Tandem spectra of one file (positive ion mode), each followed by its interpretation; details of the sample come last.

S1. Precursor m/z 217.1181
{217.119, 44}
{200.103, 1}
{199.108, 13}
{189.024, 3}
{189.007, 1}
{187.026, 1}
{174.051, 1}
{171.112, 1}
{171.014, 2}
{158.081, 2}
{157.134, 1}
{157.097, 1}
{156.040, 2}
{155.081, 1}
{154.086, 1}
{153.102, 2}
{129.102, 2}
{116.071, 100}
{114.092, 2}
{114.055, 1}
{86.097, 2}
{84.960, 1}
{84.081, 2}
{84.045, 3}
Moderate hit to H-thr-pro-oh, OC(=O)C1CCCN1C(=O)C(N)C(C)O; C9H16N2O4 as [M+H]+. The formula is firmer than the structure. (Organic acids and derivatives > Carboxylic acids and derivatives). RT = 0.7 min.
Peak formulas, by exact mass: 217.119 = C9H17N2O4+ (precursor); 199.108 = C9H15N2O3+; 171.112 = C8H15N2O2+; 158.081 = C7H12NO3+; 157.097 = C7H13N2O2+; 155.081 = C7H11N2O2+; 154.086 = C8H12NO2+; 153.102 = C8H13N2O+; 129.102 = C6H13N2O+; 116.071 = C5H10NO2+; 114.092 = C6H12NO+; 114.055 = C5H8NO2+; 86.097 = C5H12N+; 84.081 = C5H10N+; 84.045 = C4H6NO+

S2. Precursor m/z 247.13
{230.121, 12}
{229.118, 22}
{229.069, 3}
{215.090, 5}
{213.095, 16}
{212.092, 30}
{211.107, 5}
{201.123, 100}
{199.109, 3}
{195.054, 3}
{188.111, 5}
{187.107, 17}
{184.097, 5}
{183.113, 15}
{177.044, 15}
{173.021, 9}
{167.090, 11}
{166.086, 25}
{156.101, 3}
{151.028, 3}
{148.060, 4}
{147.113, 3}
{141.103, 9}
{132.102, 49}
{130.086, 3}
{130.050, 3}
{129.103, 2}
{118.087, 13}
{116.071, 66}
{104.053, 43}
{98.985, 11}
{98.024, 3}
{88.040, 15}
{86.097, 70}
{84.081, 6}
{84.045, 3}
Level 3: C10H18N2O5 | [M+H]+ | aspartylleucine or isomer | CC(C)CC(NC(=O)C(N)CC(=O)O)C(=O)O. (Carboxylic acids and derivatives). RT = 1.2 min.
Peak formulas, by exact mass: 229.118 = C10H17N2O4+; 212.092 = C10H14NO4+; 201.123 = C9H17N2O3+; 187.107 = C8H15N2O3+; 184.097 = C9H14NO3+; 183.113 = C9H15N2O2+; 166.086 = C9H12NO2+; 141.103 = C7H13N2O+; 132.102 = C6H14NO2+; 129.103 = C6H13N2O+; 116.071 = C5H10NO2+; 98.024 = C4H4NO2+; 88.040 = C3H6NO2+; 86.097 = C5H12N+; 84.081 = C5H10N+; 84.045 = C4H6NO+

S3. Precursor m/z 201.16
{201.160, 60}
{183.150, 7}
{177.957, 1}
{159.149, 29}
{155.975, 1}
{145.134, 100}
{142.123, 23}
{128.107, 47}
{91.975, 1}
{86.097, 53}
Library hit: CCC(=O)NCCCCCNC(C)=O; C10H20N2O2; [M+H]+. RT = 2.3 min.
Peak formulas, by exact mass: 201.160 = C10H21N2O2+ (precursor); 183.150 = C10H19N2O+; 159.149 = C8H19N2O+; 145.134 = C7H17N2O+ (*NCCCCCNC(C)=O); 142.123 = C8H16NO+ (*CCCCCNC(=O)CC); 128.107 = C7H14NO+; 86.097 = C5H12N+

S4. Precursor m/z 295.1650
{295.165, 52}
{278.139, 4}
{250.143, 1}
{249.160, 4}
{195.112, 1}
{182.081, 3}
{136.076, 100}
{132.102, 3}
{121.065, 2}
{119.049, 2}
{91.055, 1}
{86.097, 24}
H-Tyr-Ile-OH, C15H22N2O4, [M+H]+, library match (level 2). SMILES CCC(C)C(NC(=O)C(N)Cc1ccc(O)cc1)C(=O)O The spectrum does not separate it from H-Tyr-Leu-OH (CC(C)CC(NC(=O)C(N)Cc1ccc(O)cc1)C(=O)O). RT = 2.7 min.
Peak formulas, by exact mass: 295.165 = C15H23N2O4+ (precursor); 278.139 = C15H20NO4+; 250.143 = C14H20NO3+; 249.160 = C14H21N2O2+; 136.076 = C8H10NO+; 132.102 = C6H14NO2+; 121.065 = C8H9O+; 119.049 = C8H7O+; 91.055 = C7H7+; 86.097 = C5H12N+

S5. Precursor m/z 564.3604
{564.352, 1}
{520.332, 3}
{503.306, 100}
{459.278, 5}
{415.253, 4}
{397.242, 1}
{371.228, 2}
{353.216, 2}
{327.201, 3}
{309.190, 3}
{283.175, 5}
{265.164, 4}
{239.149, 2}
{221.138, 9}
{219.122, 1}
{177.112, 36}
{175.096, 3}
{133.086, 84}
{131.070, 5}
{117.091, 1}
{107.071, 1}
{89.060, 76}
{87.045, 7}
Ion C24H54NO13+; neutral C24H50O13, RDBE 0; structure open. RT = 3.2 min.
Peak formulas, by exact mass: 503.306 = C22H47O12+; 459.278 = C20H43O11+; 283.175 = C12H27O7+; 221.138 = C10H21O5+; 177.112 = C8H17O4+; 131.070 = C6H11O3+; 89.060 = C4H9O2+; 87.045 = C4H7O2+

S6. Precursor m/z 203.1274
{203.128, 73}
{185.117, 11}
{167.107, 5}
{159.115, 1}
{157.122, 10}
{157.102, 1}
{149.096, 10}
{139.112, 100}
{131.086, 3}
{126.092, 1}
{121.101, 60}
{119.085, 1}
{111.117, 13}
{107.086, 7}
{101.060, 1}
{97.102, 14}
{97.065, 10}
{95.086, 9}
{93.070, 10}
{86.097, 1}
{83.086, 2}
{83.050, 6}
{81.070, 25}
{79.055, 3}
[M+H]+ of C10H18O4. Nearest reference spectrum Sebacic acid, O=C(O)CCCCCCCCC(=O)O; the fit is partial, so an isomer is as likely. Compound class: Lipids and lipid-like molecules > Fatty Acyls. RT = 4.1 min.
Peak formulas, by exact mass: 203.128 = C10H19O4+ (precursor); 149.096 = C10H13O+; 139.112 = C9H15O+; 131.086 = C10H11+; 121.101 = C9H13+; 111.117 = C8H15+; 107.086 = C8H11+; 97.102 = C7H13+; 97.065 = C6H9O+; 95.086 = C7H11+; 93.070 = C7H9+; 83.050 = C5H7O+; 81.070 = C6H9+; 79.055 = C6H7+

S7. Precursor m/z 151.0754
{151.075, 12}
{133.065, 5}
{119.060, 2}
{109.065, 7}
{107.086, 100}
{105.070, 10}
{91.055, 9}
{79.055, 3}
Neutral formula C9H10O2 ([M+H]+); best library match Hydrocinnamic acid, SMILES C(=O)(O)CCc1ccccc1. The isomer 3,4-Dimethylbenzoic acid (Cc1ccc(C(=O)O)cc1C) fits about as well. RT = 4.7 min.
Peak formulas, by exact mass: 151.075 = C9H11O2+ (precursor); 133.065 = C9H9O+; 107.086 = C8H11+; 105.070 = C8H9+; 91.055 = C7H7+; 79.055 = C6H7+

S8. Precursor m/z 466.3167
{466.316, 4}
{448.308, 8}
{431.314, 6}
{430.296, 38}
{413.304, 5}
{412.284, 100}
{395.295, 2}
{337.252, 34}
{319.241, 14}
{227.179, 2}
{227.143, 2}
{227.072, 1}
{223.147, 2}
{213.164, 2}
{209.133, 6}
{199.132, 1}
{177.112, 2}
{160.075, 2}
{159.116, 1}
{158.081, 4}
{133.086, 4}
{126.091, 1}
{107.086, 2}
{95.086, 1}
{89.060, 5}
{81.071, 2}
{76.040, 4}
[M+H]+ of glycocholic acid (C26H43NO6); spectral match. CC(CCC(=O)NCC(=O)O)C1CCC2C3C(O)CC4CC(O)CCC4(C)C3CC(O)C12C. Belongs to Steroids and steroid derivatives. RT = 4.8 min.
Peak formulas, by exact mass: 466.316 = C26H44NO6+ (precursor); 448.308 = C26H42NO5+; 430.296 = C26H40NO4+; 412.284 = C26H38NO3+; 337.252 = C24H33O+; 319.241 = C24H31+; 227.179 = C17H23+; 227.143 = C16H19O+; 213.164 = C16H21+; 209.133 = C16H17+; 160.075 = C10H10NO+; 158.081 = C7H12NO3+ (*C(C)CCC(=O)NCC(=O)O); 107.086 = C8H11+; 81.071 = C6H9+; 76.040 = C2H6NO2+

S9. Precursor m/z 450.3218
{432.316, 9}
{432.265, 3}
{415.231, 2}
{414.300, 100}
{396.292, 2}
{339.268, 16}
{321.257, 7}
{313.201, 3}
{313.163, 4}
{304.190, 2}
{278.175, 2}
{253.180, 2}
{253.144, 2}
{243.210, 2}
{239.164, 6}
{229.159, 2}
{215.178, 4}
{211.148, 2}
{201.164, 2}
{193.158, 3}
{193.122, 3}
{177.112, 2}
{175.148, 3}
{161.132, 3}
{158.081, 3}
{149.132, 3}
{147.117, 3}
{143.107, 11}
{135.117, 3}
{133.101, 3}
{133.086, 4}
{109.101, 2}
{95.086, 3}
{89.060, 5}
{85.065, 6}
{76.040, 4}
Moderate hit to glycodeoxycholic acid, CC(CCC(=O)NCC(=O)O)C1CCC2C3CCC4CC(O)CCC4(C)C3CC(O)C12C; C26H43NO5 as [M+H]+. The formula is firmer than the structure. Ambiguous: Glycoursodeoxycholic acid (CC(CCC(=O)NCC(=O)O)C1CCC2C3C(O)CC4CC(O)CCC4(C)C3CCC12C) fits too. RT = 5.1 min.
Peak formulas, by exact mass: 414.300 = C26H40NO3+; 339.268 = C24H35O+; 321.257 = C24H33+; 304.190 = C18H26NO3+; 278.175 = C16H24NO3+; 243.210 = C18H27+; 161.132 = C12H17+; 158.081 = C7H12NO3+; 135.117 = C10H15+; 76.040 = C2H6NO2+

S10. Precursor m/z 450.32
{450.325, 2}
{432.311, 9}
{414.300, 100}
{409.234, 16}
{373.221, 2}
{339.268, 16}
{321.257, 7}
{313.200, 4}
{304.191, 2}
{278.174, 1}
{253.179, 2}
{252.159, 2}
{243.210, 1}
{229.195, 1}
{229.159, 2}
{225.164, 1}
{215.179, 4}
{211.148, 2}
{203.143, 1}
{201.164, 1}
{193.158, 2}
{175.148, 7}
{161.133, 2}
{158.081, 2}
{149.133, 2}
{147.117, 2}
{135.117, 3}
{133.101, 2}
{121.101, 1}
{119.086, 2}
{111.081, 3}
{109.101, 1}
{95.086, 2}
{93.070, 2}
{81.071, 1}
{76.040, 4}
Tentative: glycodeoxycholic acid (C26H43NO5, [M+H]+), CC(CCC(=O)NCC(=O)O)C1CCC2C3CCC4CC(O)CCC4(C)C3CC(O)C12C, or a close isomer. Ambiguous: Glycoursodeoxycholic acid (CC(CCC(=O)NCC(=O)O)C1CCC2C3C(O)CC4CC(O)CCC4(C)C3CCC12C) fits too. RT = 5.5 min.
Peak formulas, by exact mass: 450.325 = C26H44NO5+ (precursor); 432.311 = C26H42NO4+; 414.300 = C26H40NO3+; 339.268 = C24H35O+; 321.257 = C24H33+; 304.191 = C18H26NO3+; 278.174 = C16H24NO3+; 252.159 = C14H22NO3+; 243.210 = C18H27+; 229.195 = C17H25+; 229.159 = C16H21O+; 225.164 = C17H21+; 215.179 = C16H23+; 211.148 = C16H19+; 203.143 = C14H19O+; 201.164 = C15H21+; 175.148 = C13H19+; 161.133 = C12H17+; 158.081 = C7H12NO3+; 149.133 = C11H17+; 147.117 = C11H15+; 135.117 = C10H15+; 121.101 = C9H13+; 119.086 = C9H11+; 109.101 = C8H13+; 95.086 = C7H11+; 93.070 = C7H9+; 81.071 = C6H9+; 76.040 = C2H6NO2+

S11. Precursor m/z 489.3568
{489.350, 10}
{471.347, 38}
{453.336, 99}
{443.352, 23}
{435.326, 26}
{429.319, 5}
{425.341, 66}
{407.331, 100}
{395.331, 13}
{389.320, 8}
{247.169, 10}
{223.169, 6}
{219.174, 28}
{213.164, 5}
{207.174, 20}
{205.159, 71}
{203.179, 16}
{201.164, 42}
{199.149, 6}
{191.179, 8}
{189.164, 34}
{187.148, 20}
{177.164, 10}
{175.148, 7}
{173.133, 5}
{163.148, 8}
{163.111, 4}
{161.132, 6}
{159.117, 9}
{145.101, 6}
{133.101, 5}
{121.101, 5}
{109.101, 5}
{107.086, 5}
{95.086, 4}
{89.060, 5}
[M+H]+ of C30H48O5. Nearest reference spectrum euscaphic acid, CC1CCC2(C(=O)O)CCC3(C)C(=CCC4C5(C)CC(O)C(O)C(C)(C)C5CCC43C)C2C1(C)O; the fit is partial, so an isomer is as likely. Could also be uncaric acid (CC1CCC2(C(=O)O)CCC3(C)C(=CCC4C5(C)CCC(O)C(C)(C)C5C(O)CC43C)C2C1(C)O). Compound class: Prenol lipids. RT = 5.5 min.
Peak formulas, by exact mass: 443.352 = C29H47O3+; 425.341 = C29H45O2+; 407.331 = C29H43O+; 219.174 = C15H23O+; 213.164 = C16H21+; 207.174 = C14H23O+; 205.159 = C14H21O+; 201.164 = C15H21+; 199.149 = C15H19+; 191.179 = C14H23+; 189.164 = C14H21+; 187.148 = C14H19+; 177.164 = C13H21+; 175.148 = C13H19+; 173.133 = C13H17+; 163.111 = C11H15O+; 161.132 = C12H17+; 159.117 = C12H15+; 145.101 = C11H13+; 121.101 = C9H13+; 109.101 = C8H13+; 107.086 = C8H11+

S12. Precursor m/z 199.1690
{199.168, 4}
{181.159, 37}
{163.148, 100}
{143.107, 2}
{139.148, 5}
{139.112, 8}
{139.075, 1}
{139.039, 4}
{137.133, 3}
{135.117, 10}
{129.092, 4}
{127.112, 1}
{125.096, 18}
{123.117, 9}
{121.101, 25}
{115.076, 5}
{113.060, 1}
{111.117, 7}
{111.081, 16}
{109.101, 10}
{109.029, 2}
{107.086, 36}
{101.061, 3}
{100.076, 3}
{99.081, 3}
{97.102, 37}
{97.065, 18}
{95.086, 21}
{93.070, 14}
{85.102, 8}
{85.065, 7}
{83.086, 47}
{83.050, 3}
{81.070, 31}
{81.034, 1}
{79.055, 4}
Level 2: 3-hydroxylauric acid | C12H24O3 | [M+H-H2O]+ | C(CCCC)CCCCC(O)CC(=O)O Shorthand FA 12:0;O. The spectrum does not place double bonds or branches. (Organic acids and derivatives / Hydroxy acids and derivatives). RT = 5.6 min.
Peak formulas, by exact mass: 199.168 = C12H23O2+ (precursor); 181.159 = C12H21O+; 163.148 = C12H19+; 143.107 = C8H15O2+; 139.148 = C10H19+; 139.112 = C9H15O+; 137.133 = C10H17+; 135.117 = C10H15+; 129.092 = C7H13O2+; 125.096 = C8H13O+; 123.117 = C9H15+; 121.101 = C9H13+; 115.076 = C6H11O2+; 111.117 = C8H15+; 111.081 = C7H11O+; 109.101 = C8H13+; 107.086 = C8H11+; 101.061 = C5H9O2+; 99.081 = C6H11O+; 97.102 = C7H13+; 97.065 = C6H9O+; 95.086 = C7H11+; 93.070 = C7H9+; 85.102 = C6H13+; 85.065 = C5H9O+; 83.086 = C6H11+; 83.050 = C5H7O+; 81.070 = C6H9+; 81.034 = C5H5O+; 79.055 = C6H7+

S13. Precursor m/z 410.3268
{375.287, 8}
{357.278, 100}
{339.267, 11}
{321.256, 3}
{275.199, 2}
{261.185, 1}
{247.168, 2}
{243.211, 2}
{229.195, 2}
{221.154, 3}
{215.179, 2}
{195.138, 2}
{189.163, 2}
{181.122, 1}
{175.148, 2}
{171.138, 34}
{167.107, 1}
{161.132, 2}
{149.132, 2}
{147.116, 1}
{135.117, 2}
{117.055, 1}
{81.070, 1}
Tentative: Deoxycholic acid (C24H40O4, [M+NH4]+), CC(CCC(=O)O)C1CCC2C3CCC4CC(O)CCC4(C)C3CC(O)C12C, or a close isomer. Alternative with the same formula: ChenoDeoxyCholic acid (CC(CCC(=O)O)C1CCC2C3C(O)CC4CC(O)CCC4(C)C3CCC12C). Compound class: Steroids and steroid derivatives. RT = 6.2 min.
Peak formulas, by exact mass: 357.278 = C24H37O2+; 339.267 = C24H35O+; 321.256 = C24H33+; 221.154 = C14H21O2+; 215.179 = C16H23+; 195.138 = C12H19O2+; 189.163 = C14H21+; 181.122 = C11H17O2+; 175.148 = C13H19+; 161.132 = C12H17+; 149.132 = C11H17+; 147.116 = C11H15+; 135.117 = C10H15+; 117.055 = C5H9O3+; 81.070 = C6H9+

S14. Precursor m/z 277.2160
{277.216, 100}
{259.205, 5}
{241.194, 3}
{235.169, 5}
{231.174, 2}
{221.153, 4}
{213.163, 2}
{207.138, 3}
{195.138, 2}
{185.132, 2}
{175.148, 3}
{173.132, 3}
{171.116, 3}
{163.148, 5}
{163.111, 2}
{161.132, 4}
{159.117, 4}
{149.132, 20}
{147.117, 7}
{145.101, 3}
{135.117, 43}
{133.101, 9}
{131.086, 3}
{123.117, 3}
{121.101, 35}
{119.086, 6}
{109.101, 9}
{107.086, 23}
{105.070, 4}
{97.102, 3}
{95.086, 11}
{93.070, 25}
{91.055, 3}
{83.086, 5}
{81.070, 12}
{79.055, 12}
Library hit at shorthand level: FA 18:3;O | C18H30O3 | [M+H-H2O]+. RT = 6.3 min.
Peak formulas, by exact mass: 277.216 = C18H29O2+ (precursor); 259.205 = C18H27O+; 235.169 = C15H23O2+; 231.174 = C16H23O+; 221.153 = C14H21O2+; 213.163 = C16H21+; 207.138 = C13H19O2+; 195.138 = C12H19O2+; 175.148 = C13H19+; 173.132 = C13H17+; 163.148 = C12H19+; 163.111 = C11H15O+; 161.132 = C12H17+; 159.117 = C12H15+; 149.132 = C11H17+; 147.117 = C11H15+; 145.101 = C11H13+; 135.117 = C10H15+; 131.086 = C10H11+; 123.117 = C9H15+; 121.101 = C9H13+; 119.086 = C9H11+; 109.101 = C8H13+; 107.086 = C8H11+; 105.070 = C8H9+; 97.102 = C7H13+; 95.086 = C7H11+; 93.070 = C7H9+; 91.055 = C7H7+; 83.086 = C6H11+; 81.070 = C6H9+; 79.055 = C6H7+

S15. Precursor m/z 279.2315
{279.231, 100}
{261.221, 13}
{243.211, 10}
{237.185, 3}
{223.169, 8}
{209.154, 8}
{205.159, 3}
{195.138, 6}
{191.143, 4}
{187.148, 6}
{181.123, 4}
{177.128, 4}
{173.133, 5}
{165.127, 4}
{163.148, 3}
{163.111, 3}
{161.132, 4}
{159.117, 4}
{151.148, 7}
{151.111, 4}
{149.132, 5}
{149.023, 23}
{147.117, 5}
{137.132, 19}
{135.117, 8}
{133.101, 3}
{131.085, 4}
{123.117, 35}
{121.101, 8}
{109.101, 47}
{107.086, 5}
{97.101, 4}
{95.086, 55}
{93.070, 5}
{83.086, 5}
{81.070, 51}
Level 3: C18H30O2 | [M+H]+ | FA 18:3 or isomer. Compound class: fatty acid. RT = 6.4 min.
Peak formulas, by exact mass: 279.231 = C18H31O2+ (precursor); 261.221 = C18H29O+; 243.211 = C18H27+; 237.185 = C15H25O2+; 223.169 = C14H23O2+; 209.154 = C13H21O2+; 205.159 = C14H21O+; 195.138 = C12H19O2+; 191.143 = C13H19O+; 181.123 = C11H17O2+; 177.128 = C12H17O+; 165.127 = C11H17O+; 163.148 = C12H19+; 163.111 = C11H15O+; 161.132 = C12H17+; 151.148 = C11H19+; 151.111 = C10H15O+; 149.132 = C11H17+; 147.117 = C11H15+; 137.132 = C10H17+; 135.117 = C10H15+; 131.085 = C10H11+; 123.117 = C9H15+; 121.101 = C9H13+; 109.101 = C8H13+; 107.086 = C8H11+; 97.101 = C7H13+; 95.086 = C7H11+; 93.070 = C7H9+; 81.070 = C6H9+

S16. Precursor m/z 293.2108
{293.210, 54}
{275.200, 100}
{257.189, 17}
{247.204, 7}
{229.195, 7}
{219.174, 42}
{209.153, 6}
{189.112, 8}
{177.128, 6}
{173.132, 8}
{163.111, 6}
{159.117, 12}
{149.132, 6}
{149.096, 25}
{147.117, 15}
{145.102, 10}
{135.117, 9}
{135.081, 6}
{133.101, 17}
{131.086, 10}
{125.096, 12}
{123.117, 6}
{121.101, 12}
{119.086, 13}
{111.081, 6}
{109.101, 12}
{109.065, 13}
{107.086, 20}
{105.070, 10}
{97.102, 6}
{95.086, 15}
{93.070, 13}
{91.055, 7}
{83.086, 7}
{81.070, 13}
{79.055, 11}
[M+H-2H2O]+ of FA 18:2;O3, C18H32O5; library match, given at the level the spectrum supports. Only the carbons, unsaturation and extra oxygens of the chain are known. RT = 6.5 min.
Peak formulas, by exact mass: 293.210 = C18H29O3+ (precursor); 275.200 = C18H27O2+; 257.189 = C18H25O+; 229.195 = C17H25+; 173.132 = C13H17+; 163.111 = C11H15O+; 159.117 = C12H15+; 149.132 = C11H17+; 149.096 = C10H13O+; 147.117 = C11H15+; 145.102 = C11H13+; 135.117 = C10H15+; 135.081 = C9H11O+; 131.086 = C10H11+; 125.096 = C8H13O+; 123.117 = C9H15+; 121.101 = C9H13+; 119.086 = C9H11+; 109.101 = C8H13+; 109.065 = C7H9O+; 107.086 = C8H11+; 105.070 = C8H9+; 97.102 = C7H13+; 95.086 = C7H11+; 93.070 = C7H9+; 91.055 = C7H7+; 83.086 = C6H11+; 81.070 = C6H9+; 79.055 = C6H7+

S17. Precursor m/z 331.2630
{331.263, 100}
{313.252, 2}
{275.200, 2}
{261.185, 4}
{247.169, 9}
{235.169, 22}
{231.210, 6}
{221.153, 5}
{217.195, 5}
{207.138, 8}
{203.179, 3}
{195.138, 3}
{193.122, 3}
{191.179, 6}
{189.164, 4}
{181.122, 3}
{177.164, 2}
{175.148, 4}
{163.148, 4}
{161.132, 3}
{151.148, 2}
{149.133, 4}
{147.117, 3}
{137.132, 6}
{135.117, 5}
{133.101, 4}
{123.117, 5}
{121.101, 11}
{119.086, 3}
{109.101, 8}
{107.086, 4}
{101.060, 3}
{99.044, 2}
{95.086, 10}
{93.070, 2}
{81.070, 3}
Tentative: FA 22:5 (C22H34O2, [M+H]+). The chain is known only by its carbons and double bonds. Class: fatty acid. RT = 6.5 min.
Peak formulas, by exact mass: 331.263 = C22H35O2+ (precursor); 313.252 = C22H33O+; 275.200 = C18H27O2+; 261.185 = C17H25O2+; 247.169 = C16H23O2+; 235.169 = C15H23O2+; 221.153 = C14H21O2+; 217.195 = C16H25+; 207.138 = C13H19O2+; 203.179 = C15H23+; 195.138 = C12H19O2+; 189.164 = C14H21+; 181.122 = C11H17O2+; 175.148 = C13H19+; 163.148 = C12H19+; 161.132 = C12H17+; 149.133 = C11H17+; 147.117 = C11H15+; 137.132 = C10H17+; 135.117 = C10H15+; 123.117 = C9H15+; 121.101 = C9H13+; 119.086 = C9H11+; 109.101 = C8H13+; 107.086 = C8H11+; 95.086 = C7H11+; 93.070 = C7H9+; 81.070 = C6H9+

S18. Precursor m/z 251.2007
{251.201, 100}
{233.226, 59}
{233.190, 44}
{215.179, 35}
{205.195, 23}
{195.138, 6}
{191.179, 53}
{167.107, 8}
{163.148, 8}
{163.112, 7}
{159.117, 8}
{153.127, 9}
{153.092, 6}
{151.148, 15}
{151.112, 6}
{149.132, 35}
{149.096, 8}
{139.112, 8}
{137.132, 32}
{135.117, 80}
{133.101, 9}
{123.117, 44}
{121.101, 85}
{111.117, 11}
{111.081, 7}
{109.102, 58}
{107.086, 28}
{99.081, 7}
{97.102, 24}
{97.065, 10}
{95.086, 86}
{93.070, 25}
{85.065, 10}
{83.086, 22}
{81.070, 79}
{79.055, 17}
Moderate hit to Sclareolide, CC1(C)CCCC2(C)C1CCC1(C)OC(=O)CC12; C16H26O2 as [M+H]+. The formula is firmer than the structure. RT = 6.5 min.
Peak formulas, by exact mass: 251.201 = C16H27O2+ (precursor); 233.190 = C16H25O+; 215.179 = C16H23+; 195.138 = C12H19O2+; 191.179 = C14H23+; 167.107 = C10H15O2+; 163.112 = C11H15O+; 153.092 = C9H13O2+; 149.132 = C11H17+; 149.096 = C10H13O+; 137.132 = C10H17+; 135.117 = C10H15+; 123.117 = C9H15+; 121.101 = C9H13+; 111.081 = C7H11O+; 109.102 = C8H13+; 107.086 = C8H11+; 97.102 = C7H13+; 97.065 = C6H9O+; 95.086 = C7H11+; 93.070 = C7H9+; 85.065 = C5H9O+; 83.086 = C6H11+; 81.070 = C6H9+; 79.055 = C6H7+

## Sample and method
Source: Homo sapiens
Acquired on: Q Exactive
Run details: material: feces; method: Q Exactive
Data set: AMG SeedGrant
Keywords: fecal, American gut, uk gut
